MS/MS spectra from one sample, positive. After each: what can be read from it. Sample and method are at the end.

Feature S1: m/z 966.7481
621.4858 : 100 = C41H65O4+ / 135.1165 : 36 = C10H15+ / 131.0851 : 54 = C10H11+ / 121.1009 : 53 = C9H13+ / 119.0853 : 41 = C9H11+ / 117.0696 : 41 = C9H9+ / 105.0697 : 35 = C8H9+ / 95.0854 : 39 = C7H11+ / 93.0697 : 43 = C7H9+ / 91.0541 : 57 = C7H7+
Which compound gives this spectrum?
Lipid: TG 60:13 (C63H96O6, [M+NH4]+). Retention time: 68.2 min.

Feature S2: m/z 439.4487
149.1321 : 47 = C11H17+ / 139.1113 : 42 = C9H15O+ / 135.1165 : 60 = C10H15+ / 125.0958 : 41 = C8H13O+ / 121.1009 : 54 = C9H13+ / 117.0908 : 45 = C6H13O2+ / 109.1010 : 43 = C8H13+ / 103.0752 : 100 = C5H11O2+ / 97.1010 : 81 = C7H13+ / 95.0854 : 66 = C7H11+
Annotation?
Likely formula C29H58O2 ([M+H]+, ion C29H59O2+). Likely class: Fatty Acyls. (p = 0.95). Retention time: 64.9 min.
Structure candidates for C29H58O2 [M+H]+, most likely first: Methyl octacosanoate, CCCCCCCCCCCCCCCCCCCCCCCCCCCC(=O)OC: 0.24; ethyl heptacosanoate, CCCCCCCCCCCCCCCCCCCCCCCCCCC(=O)OCC: 0.04; pentyl tetracosanoate, CCCCCCCCCCCCCCCCCCCCCCCC(=O)OCCCCC: 0.04; none of these: 0.68

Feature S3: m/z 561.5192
561.5233 : 100 = C35H70NaO3+ (precursor) / 546.2674 : 6 / 467.2125 : 5 / 420.4993 : 5 / 237.9187 : 6 / 148.0629 : 6 / 123.1164 : 9 = C9H15+ / 109.1009 : 24 = C8H13+ / 106.8510 : 8 / 95.0853 : 25 = C7H11+
Identity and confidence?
Ion formula C35H70NaO3+; adduct and structure open. This ion alone may not settle the call. (p = 0.94). Retention time: 66.8 min.

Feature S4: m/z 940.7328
595.4707 : 100 = C39H63O4+ / 133.1009 : 36 = C10H13+ / 131.0853 : 58 = C10H11+ / 119.0853 : 43 = C9H11+ / 117.0697 : 43 = C9H9+ / 109.1010 : 35 = C8H13+ / 105.0698 : 42 = C8H9+ / 95.0854 : 61 = C7H11+ / 93.0698 : 40 = C7H9+ / 91.0542 : 58 = C7H7+
What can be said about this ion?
Lipid: TG 58:12 (C61H94O6, [M+NH4]+). Retention time: 68.1 min.

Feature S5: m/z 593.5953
327.3348 : 3 / 310.3096 : 8 = C20H40NO+ / 309.3261 : 2 / 284.2940 : 100 = C18H38NO+ / 282.2784 : 50 = C18H36NO+ / 265.2516 : 10 = C18H33O+ / 247.2412 : 7 = C18H31+ / 109.1006 : 3 / 97.1008 : 3 / 95.0853 : 3
Annotation?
Likely formula C38H76N2O2 ([M+H]+, ion C38H77N2O2+). Likely class: Fatty Acyls. (p = 0.99). Retention time: 64.6 min.
Structure candidates for C38H76N2O2 [M+H]+, most likely first: N-[1-(octadecanoylamino)ethyl]octadecanamide, CCCCCCCCCCCCCCCCCC(=O)NC(C)NC(=O)CCCCCCCCCCCCCCCCC: 0.38; none of these: 0.62

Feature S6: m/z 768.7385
750.7304 : 100 = C48H96NO4+ (H2O lost) / 732.7231 : 21 = C48H94NO3+ (2 H2O lost) / 627.5323 : 33 / 366.3773 : 8 / 356.3539 : 11 / 341.3016 : 13 / 338.3408 : 33 = C22H44NO+ / 320.3306 : 9 = C22H42N+ / 184.0731 : 18 / 164.0076 : 12
Annotation?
Lipid Cer 48:0;O4 (C48H97NO5, [M+H]+); chains and positions are not fixed. (p = 1.00). Retention time: 68.3 min.

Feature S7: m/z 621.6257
366.3719 : 10 = C24H48NO+ / 355.3673 : 29 = C22H47N2O+ / 338.3406 : 100 = C22H44NO+ / 337.3567 : 25 = C22H45N2+ / 327.3362 : 30 = C20H43N2O+ / 310.3098 : 100 = C20H40NO+ / 309.3256 : 24 = C20H41N2+ / 282.2785 : 10 = C18H36NO+ / 185.1167 : 5 / 139.1113 : 4 = C9H15O+
Annotation?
Likely formula C40H80N2O2 ([M+H]+, ion C40H81N2O2+). (p = 0.99). Retention time: 64.9 min.
Structure candidates for C40H80N2O2 [M+H]+, most likely first: CCCCCCCCCCCCCCCCCCCC(=O)NCCNC(=O)CCCCCCCCCCCCCCCCC (in silico): 0.21; none of these: 0.79

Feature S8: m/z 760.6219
397.3666 : 9 = C25H49O3+ / 392.2915 : 12 = C20H43NO4P+ / 369.3352 : 74 = C23H45O3+ / 313.3089 : 3 / 313.2729 : 3 / 294.3146 : 6 = C20H40N+ / 184.0728 : 100 = C5H15NO4P+ / 124.9997 : 2 / 95.0854 : 3
What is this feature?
Lipid: PC O-35:1 (C43H86NO7P, [M+H]+). Retention time: 64.6 min.

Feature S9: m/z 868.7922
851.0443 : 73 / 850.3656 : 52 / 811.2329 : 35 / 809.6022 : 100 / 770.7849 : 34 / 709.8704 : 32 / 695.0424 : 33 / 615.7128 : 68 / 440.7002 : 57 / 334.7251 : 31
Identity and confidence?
No confident match or formula. Retention time: 67.7 min.

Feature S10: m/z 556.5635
547.8374 : 8 / 539.5376 : 100 = C35H71O3+ (NH3 lost) / 538.5009 : 15 / 521.4939 : 3 / 511.4510 : 3 / 510.6823 : 4 / 465.4745 : 3 / 451.4653 : 5 / 445.6715 : 4 / 305.3481 : 3
What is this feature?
Ion formula C35H74NO3+; adduct and structure open. (p = 0.96). Retention time: 66.8 min.

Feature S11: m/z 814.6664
756.3575 : 39 / 673.5149 : 20 = C38H74O7P+ / 651.5312 : 5 = C36H76O7P+ / 207.9975 : 6 / 197.0803 : 100 = C10H13O4+ / 184.0728 : 54 = C5H15NO4P+ / 164.0077 : 8 / 120.9660 : 7 / 109.1010 : 6 = C8H13+ / 95.0852 : 6 = C7H11+
Best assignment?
Formula only (level 4): ion C47H93NO7P+; adduct uncertain. Retention time: 65.6 min.

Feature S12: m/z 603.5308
603.5327 : 100 = C39H71O4+ (precursor) / 265.2520 : 24 = C18H33O+ / 247.2415 : 10 = C18H31+ / 149.1322 : 11 = C11H17+ / 135.1166 : 22 = C10H15+ / 121.1010 : 22 = C9H13+ / 111.1167 : 10 = C8H15+ / 109.1010 : 20 = C8H13+ / 97.1011 : 16 = C7H13+ / 95.0854 : 29 = C7H11+
Identity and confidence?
Ion formula C39H71O4+; adduct and structure open. Likely class: Glycerolipids. (p = 1.00). Retention time: 68.0 min.

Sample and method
Organism: Mus musculus
Mass spectrometer: LTQ Orbitrap Velos
Run details: time: 1 days; strain: C57BL/6J; method: LC-MS/MS lipidomics, positive mode, C18 150 mm; extract: MPLEx chloroform/methanol, lipid phase; treatment: wild-type West Nile virus; material: brain cortex
Project: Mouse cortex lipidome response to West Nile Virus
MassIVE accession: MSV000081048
